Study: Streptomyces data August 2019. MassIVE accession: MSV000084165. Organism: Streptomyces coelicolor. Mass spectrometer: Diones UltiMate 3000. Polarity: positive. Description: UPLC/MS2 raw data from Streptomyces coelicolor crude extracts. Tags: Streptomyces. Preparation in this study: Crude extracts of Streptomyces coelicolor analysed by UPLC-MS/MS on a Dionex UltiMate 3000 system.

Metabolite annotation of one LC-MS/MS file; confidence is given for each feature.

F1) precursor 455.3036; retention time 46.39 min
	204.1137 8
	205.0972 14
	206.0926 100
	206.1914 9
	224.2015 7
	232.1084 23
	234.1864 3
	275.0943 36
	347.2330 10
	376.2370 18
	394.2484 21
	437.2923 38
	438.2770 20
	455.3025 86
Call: The ion is C26H39N4O3+.
Assigned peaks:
- 455.3025 = precursor
- 438.2770 = C26H36N3O3+
- 437.2923 = C26H37N4O2+
- 394.2484 = C24H32N3O2+
- 347.2330 = C20H31N2O3+
- 232.1084 = C12H14N3O2+
- 224.2015 = C14H26NO+
- 206.1914 = C14H24N+
- 206.0926 = C10H12N3O2+
- 205.0972 = C11H13N2O2+
- 204.1137 = C11H14N3O+

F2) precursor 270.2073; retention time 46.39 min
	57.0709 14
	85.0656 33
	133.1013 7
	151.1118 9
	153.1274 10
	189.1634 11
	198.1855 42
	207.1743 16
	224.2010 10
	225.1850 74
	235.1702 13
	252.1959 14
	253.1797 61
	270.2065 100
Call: The ion is C15H28NO3+.
Assigned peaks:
- 270.2065 = precursor
- 253.1797 = C15H25O3+
- 252.1959 = C15H26NO2+
- 235.1702 = C15H23O2+
- 225.1850 = C14H25O2+
- 224.2010 = C14H26NO+
- 207.1743 = C14H23O+
- 198.1855 = C12H24NO+
- 189.1634 = C14H21+
- 153.1274 = C10H17O+
- 151.1118 = C10H15O+
- 133.1013 = C10H13+
- 85.0656 = C5H9O+
- 57.0709 = C4H9+

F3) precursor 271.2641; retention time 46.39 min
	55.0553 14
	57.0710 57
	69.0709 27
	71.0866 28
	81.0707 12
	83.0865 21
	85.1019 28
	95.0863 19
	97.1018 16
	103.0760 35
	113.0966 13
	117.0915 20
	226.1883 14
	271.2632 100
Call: Likely formula C17H34O2 ([M+H]+, ion C17H35O2+). Class: Fatty Acyls.
Assigned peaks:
- 271.2632 = precursor
- 117.0915 = C6H13O2+
- 113.0966 = C7H13O+
- 103.0760 = C5H11O2+
- 97.1018 = C7H13+
- 95.0863 = C7H11+
- 85.1019 = C6H13+
- 83.0865 = C6H11+
- 81.0707 = C6H9+
- 71.0866 = C5H11+
- 69.0709 = C5H9+
- 57.0710 = C4H9+
- 55.0553 = C4H7+
Possible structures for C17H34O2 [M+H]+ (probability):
- Methyl hexadecanoate, CCCCCCCCCCCCCCCC(=O)OC 0.37
- something else 0.63

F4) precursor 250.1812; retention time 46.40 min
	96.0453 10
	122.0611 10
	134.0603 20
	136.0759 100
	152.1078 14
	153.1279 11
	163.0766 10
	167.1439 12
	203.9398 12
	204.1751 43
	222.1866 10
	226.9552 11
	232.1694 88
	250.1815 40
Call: The ion is C15H24NO2+.
Assigned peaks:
- 250.1815 = precursor
- 232.1694 = C15H22NO+
- 222.1866 = C14H24NO+
- 204.1751 = C14H22N+
- 167.1439 = C11H19O+
- 163.0766 = C10H11O2+
- 153.1279 = C10H17O+
- 152.1078 = C9H14NO+
- 136.0759 = C8H10NO+
- 134.0603 = C8H8NO+
- 122.0611 = C7H8NO+
- 96.0453 = C5H6NO+

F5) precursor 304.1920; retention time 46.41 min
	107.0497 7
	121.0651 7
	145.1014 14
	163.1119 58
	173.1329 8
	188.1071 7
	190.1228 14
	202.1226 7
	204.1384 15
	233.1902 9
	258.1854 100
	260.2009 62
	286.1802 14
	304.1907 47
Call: The ion is C18H26NO3+.
Assigned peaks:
- 304.1907 = precursor
- 286.1802 = C18H24NO2+
- 260.2009 = C17H26NO+
- 258.1854 = C17H24NO+
- 233.1902 = C16H25O+
- 204.1384 = C13H18NO+
- 202.1226 = C13H16NO+
- 190.1228 = C12H16NO+
- 188.1071 = C12H14NO+
- 173.1329 = C13H17+
- 163.1119 = C11H15O+
- 145.1014 = C11H13+
- 121.0651 = C8H9O+
- 107.0497 = C7H7O+

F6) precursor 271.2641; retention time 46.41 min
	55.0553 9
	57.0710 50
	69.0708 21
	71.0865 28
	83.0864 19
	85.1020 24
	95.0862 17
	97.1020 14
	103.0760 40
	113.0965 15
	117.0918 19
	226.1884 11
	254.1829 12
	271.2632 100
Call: Likely formula C17H34O2 ([M+H]+, ion C17H35O2+). Class: Fatty Acyls.
Assigned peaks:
- 271.2632 = precursor
- 117.0918 = C6H13O2+
- 113.0965 = C7H13O+
- 103.0760 = C5H11O2+
- 97.1020 = C7H13+
- 95.0862 = C7H11+
- 85.1020 = C6H13+
- 83.0864 = C6H11+
- 71.0865 = C5H11+
- 69.0708 = C5H9+
- 57.0710 = C4H9+
- 55.0553 = C4H7+
Possible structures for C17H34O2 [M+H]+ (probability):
- Methyl hexadecanoate, CCCCCCCCCCCCCCCC(=O)OC 0.37
- something else 0.63

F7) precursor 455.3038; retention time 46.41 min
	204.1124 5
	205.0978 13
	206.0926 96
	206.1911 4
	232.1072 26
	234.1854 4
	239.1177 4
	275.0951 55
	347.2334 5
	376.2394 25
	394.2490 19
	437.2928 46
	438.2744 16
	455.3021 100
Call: The ion is C26H39N4O3+.
Assigned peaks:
- 455.3021 = precursor
- 438.2744 = C26H36N3O3+
- 437.2928 = C26H37N4O2+
- 394.2490 = C24H32N3O2+
- 376.2394 = C24H30N3O+
- 347.2334 = C20H31N2O3+
- 239.1177 = C15H15N2O+
- 234.1854 = C15H24NO+
- 206.1911 = C14H24N+
- 206.0926 = C10H12N3O2+
- 205.0978 = C11H13N2O2+

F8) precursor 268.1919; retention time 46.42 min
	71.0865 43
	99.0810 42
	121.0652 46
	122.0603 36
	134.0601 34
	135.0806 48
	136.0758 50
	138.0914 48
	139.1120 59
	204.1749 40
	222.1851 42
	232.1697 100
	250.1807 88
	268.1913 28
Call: Best ion formula, uncertain: C15H26NO3+.
Assigned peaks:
- 268.1913 = precursor
- 250.1807 = C15H24NO2+
- 232.1697 = C15H22NO+
- 222.1851 = C14H24NO+
- 204.1749 = C14H22N+
- 139.1120 = C9H15O+
- 138.0914 = C8H12NO+
- 136.0758 = C8H10NO+
- 135.0806 = C9H11O+
- 134.0601 = C8H8NO+
- 122.0603 = C7H8NO+
- 121.0652 = C8H9O+
- 99.0810 = C6H11O+
- 71.0865 = C5H11+

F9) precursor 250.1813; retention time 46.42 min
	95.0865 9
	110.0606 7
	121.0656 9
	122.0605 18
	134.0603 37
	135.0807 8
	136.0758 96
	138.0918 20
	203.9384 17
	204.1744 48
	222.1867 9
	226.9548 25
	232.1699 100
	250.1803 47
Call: The ion is C15H24NO2+.
Assigned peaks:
- 250.1803 = precursor
- 232.1699 = C15H22NO+
- 222.1867 = C14H24NO+
- 204.1744 = C14H22N+
- 138.0918 = C8H12NO+
- 136.0758 = C8H10NO+
- 135.0807 = C9H11O+
- 134.0603 = C8H8NO+
- 122.0605 = C7H8NO+
- 121.0656 = C8H9O+
- 110.0606 = C6H8NO+
- 95.0865 = C7H11+

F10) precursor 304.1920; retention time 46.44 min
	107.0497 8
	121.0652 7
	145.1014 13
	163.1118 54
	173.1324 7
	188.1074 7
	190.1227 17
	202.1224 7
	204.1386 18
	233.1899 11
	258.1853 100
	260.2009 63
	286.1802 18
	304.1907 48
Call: The ion is C18H26NO3+.
Assigned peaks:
- 304.1907 = precursor
- 286.1802 = C18H24NO2+
- 260.2009 = C17H26NO+
- 258.1853 = C17H24NO+
- 233.1899 = C16H25O+
- 204.1386 = C13H18NO+
- 202.1224 = C13H16NO+
- 190.1227 = C12H16NO+
- 188.1074 = C12H14NO+
- 173.1324 = C13H17+
- 163.1118 = C11H15O+
- 145.1014 = C11H13+
- 121.0652 = C8H9O+
- 107.0497 = C7H7O+

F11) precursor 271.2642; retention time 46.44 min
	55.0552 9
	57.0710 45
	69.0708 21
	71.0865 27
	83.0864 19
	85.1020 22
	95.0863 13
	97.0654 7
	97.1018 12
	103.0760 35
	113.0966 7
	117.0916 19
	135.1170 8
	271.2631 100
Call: Likely formula C17H34O2 ([M+H]+, ion C17H35O2+). Class: Fatty Acyls.
Assigned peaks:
- 271.2631 = precursor
- 135.1170 = C10H15+
- 117.0916 = C6H13O2+
- 113.0966 = C7H13O+
- 103.0760 = C5H11O2+
- 97.1018 = C7H13+
- 97.0654 = C6H9O+
- 95.0863 = C7H11+
- 85.1020 = C6H13+
- 83.0864 = C6H11+
- 71.0865 = C5H11+
- 69.0708 = C5H9+
- 57.0710 = C4H9+
- 55.0552 = C4H7+
Possible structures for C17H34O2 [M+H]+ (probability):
- Methyl hexadecanoate, CCCCCCCCCCCCCCCC(=O)OC 0.38
- something else 0.62

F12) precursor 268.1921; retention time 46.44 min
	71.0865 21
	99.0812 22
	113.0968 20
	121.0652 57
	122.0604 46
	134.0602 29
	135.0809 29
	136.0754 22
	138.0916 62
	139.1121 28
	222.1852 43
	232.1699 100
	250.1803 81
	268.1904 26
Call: The ion is C15H26NO3+.
Assigned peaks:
- 268.1904 = precursor
- 250.1803 = C15H24NO2+
- 232.1699 = C15H22NO+
- 222.1852 = C14H24NO+
- 139.1121 = C9H15O+
- 138.0916 = C8H12NO+
- 136.0754 = C8H10NO+
- 135.0809 = C9H11O+
- 134.0602 = C8H8NO+
- 122.0604 = C7H8NO+
- 121.0652 = C8H9O+
- 113.0968 = C7H13O+
- 99.0812 = C6H11O+
- 71.0865 = C5H11+

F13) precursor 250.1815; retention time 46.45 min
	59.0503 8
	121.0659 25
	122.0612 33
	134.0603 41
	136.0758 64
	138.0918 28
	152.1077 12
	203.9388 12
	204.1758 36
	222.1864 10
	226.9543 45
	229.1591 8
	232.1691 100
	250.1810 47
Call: The ion is C15H24NO2+.
Assigned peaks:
- 250.1810 = precursor
- 232.1691 = C15H22NO+
- 222.1864 = C14H24NO+
- 204.1758 = C14H22N+
- 152.1077 = C9H14NO+
- 138.0918 = C8H12NO+
- 136.0758 = C8H10NO+
- 134.0603 = C8H8NO+
- 122.0612 = C7H8NO+
- 121.0659 = C8H9O+

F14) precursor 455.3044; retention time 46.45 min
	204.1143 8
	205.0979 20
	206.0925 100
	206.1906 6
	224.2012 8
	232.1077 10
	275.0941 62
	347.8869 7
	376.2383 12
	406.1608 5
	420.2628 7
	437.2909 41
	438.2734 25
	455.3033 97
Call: The ion is C26H39N4O3+.
Assigned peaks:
- 455.3033 = precursor
- 437.2909 = C26H37N4O2+
- 376.2383 = C24H30N3O+
- 232.1077 = C12H14N3O2+
- 224.2012 = C14H26NO+
- 206.1906 = C14H24N+
- 206.0925 = C10H12N3O2+
- 205.0979 = C11H13N2O2+
- 204.1143 = C11H14N3O+

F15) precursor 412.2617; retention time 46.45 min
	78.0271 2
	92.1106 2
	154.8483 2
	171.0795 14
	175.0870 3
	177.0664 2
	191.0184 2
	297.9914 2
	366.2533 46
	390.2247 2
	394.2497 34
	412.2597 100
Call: Level 4: C24H33N3O3 | [M+H]+.
Assigned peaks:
- 412.2597 = precursor
- 394.2497 = C24H32N3O2+
- 366.2533 = C23H32N3O+
- 177.0664 = C9H9N2O2+
- 175.0870 = C10H11N2O+
- 171.0795 = C10H9N3+•

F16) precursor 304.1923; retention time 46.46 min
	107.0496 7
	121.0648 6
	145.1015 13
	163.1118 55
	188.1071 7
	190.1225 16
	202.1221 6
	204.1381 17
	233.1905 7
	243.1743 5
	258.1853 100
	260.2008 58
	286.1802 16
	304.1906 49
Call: The ion is C18H26NO3+.
Assigned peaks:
- 304.1906 = precursor
- 286.1802 = C18H24NO2+
- 260.2008 = C17H26NO+
- 258.1853 = C17H24NO+
- 243.1743 = C17H23O+
- 233.1905 = C16H25O+
- 204.1381 = C13H18NO+
- 202.1221 = C13H16NO+
- 190.1225 = C12H16NO+
- 188.1071 = C12H14NO+
- 163.1118 = C11H15O+
- 145.1015 = C11H13+
- 121.0648 = C8H9O+
- 107.0496 = C7H7O+

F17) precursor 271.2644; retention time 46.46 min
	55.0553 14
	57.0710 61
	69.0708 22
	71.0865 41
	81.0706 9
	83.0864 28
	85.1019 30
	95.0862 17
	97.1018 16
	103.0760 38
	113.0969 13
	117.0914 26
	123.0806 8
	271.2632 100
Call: Likely formula C17H34O2 ([M+H]+, ion C17H35O2+). Class: Fatty Acyls.
Assigned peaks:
- 271.2632 = precursor
- 117.0914 = C6H13O2+
- 113.0969 = C7H13O+
- 103.0760 = C5H11O2+
- 97.1018 = C7H13+
- 95.0862 = C7H11+
- 85.1019 = C6H13+
- 83.0864 = C6H11+
- 81.0706 = C6H9+
- 71.0865 = C5H11+
- 69.0708 = C5H9+
- 57.0710 = C4H9+
- 55.0553 = C4H7+
Possible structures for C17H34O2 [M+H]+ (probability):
- Methyl hexadecanoate, CCCCCCCCCCCCCCCC(=O)OC 0.38
- something else 0.62

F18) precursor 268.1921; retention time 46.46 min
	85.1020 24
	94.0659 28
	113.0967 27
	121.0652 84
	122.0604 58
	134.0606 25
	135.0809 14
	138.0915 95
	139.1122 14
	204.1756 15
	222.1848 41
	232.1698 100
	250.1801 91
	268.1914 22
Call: The ion is C15H26NO3+.
Assigned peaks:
- 268.1914 = precursor
- 250.1801 = C15H24NO2+
- 232.1698 = C15H22NO+
- 222.1848 = C14H24NO+
- 204.1756 = C14H22N+
- 139.1122 = C9H15O+
- 138.0915 = C8H12NO+
- 135.0809 = C9H11O+
- 134.0606 = C8H8NO+
- 122.0604 = C7H8NO+
- 121.0652 = C8H9O+
- 113.0967 = C7H13O+
- 94.0659 = C6H8N+
- 85.1020 = C6H13+

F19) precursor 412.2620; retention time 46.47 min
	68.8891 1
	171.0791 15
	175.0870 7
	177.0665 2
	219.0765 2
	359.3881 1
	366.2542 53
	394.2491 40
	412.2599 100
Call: Formula C24H33N3O3 ([M+H]+), rings plus double bonds: 10. No structure assigned.
Assigned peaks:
- 412.2599 = precursor
- 394.2491 = C24H32N3O2+
- 366.2542 = C23H32N3O+
- 219.0765 = C11H11N2O3+
- 175.0870 = C10H11N2O+
- 171.0791 = C10H9N3+•

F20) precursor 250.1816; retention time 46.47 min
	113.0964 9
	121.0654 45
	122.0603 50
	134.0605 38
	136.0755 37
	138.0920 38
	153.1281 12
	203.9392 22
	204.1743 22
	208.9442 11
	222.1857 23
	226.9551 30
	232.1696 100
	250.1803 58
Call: The ion is C15H24NO2+.
Assigned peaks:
- 250.1803 = precursor
- 232.1696 = C15H22NO+
- 222.1857 = C14H24NO+
- 204.1743 = C14H22N+
- 153.1281 = C10H17O+
- 138.0920 = C8H12NO+
- 136.0755 = C8H10NO+
- 134.0605 = C8H8NO+
- 122.0603 = C7H8NO+
- 121.0654 = C8H9O+
- 113.0964 = C7H13O+
